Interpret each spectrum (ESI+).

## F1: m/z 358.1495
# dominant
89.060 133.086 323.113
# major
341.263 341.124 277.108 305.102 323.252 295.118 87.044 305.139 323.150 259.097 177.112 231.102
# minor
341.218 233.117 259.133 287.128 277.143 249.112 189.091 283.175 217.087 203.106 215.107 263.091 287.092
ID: Peaks explained: 341.124 C16H21O8+, 323.113 C16H19O7+, 133.086 C6H13O3+, 89.060 C4H9O2+. Composition C16H24NO8+; not identified further. tR 224 s.

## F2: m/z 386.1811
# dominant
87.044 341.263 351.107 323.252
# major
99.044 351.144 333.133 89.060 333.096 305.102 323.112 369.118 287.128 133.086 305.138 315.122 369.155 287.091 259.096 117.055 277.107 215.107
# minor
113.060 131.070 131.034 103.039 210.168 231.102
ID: Assigned ions: 351.144 C18H23O7+, 333.133 C18H21O6+, 99.044 C5H7O2+, 87.044 C4H7O2+. Ion C18H28NO8+, likely [M+NH4]+ of C18H24O8; structure open. tR 222 s.

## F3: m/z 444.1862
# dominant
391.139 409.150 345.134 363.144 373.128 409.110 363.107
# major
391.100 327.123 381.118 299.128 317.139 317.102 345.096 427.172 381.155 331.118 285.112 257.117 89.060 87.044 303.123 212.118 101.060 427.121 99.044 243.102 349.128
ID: Ion C20H30NO10+, likely [M+NH4]+ of C20H26O10; structure open. tR 232 s.

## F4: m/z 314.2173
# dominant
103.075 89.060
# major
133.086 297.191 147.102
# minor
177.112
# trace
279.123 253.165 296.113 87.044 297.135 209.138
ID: Ion C13H32NO7+, likely [M+NH4]+ of C13H28O7; structure open. tR 222 s.
Chance of each structure for C13H28O7 [M+NH4]+: 46% hexaethylene glycol monomethyl ether, COCCOCCOCCOCCOCCOCCO; 54% none of these

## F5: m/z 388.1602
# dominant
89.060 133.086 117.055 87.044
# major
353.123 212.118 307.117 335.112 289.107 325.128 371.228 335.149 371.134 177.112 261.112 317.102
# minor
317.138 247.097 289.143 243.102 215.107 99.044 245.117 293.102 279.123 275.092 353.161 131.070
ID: Fragments: 133.086 C6H13O3+, 117.055 C5H9O3+, 89.060 C4H9O2+. Ion C17H26NO9+, likely [M+NH4]+ of C17H22O9; structure open. tR 230 s.

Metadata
Source given for the study: environmental samples
Instrument: Q Exactive
Study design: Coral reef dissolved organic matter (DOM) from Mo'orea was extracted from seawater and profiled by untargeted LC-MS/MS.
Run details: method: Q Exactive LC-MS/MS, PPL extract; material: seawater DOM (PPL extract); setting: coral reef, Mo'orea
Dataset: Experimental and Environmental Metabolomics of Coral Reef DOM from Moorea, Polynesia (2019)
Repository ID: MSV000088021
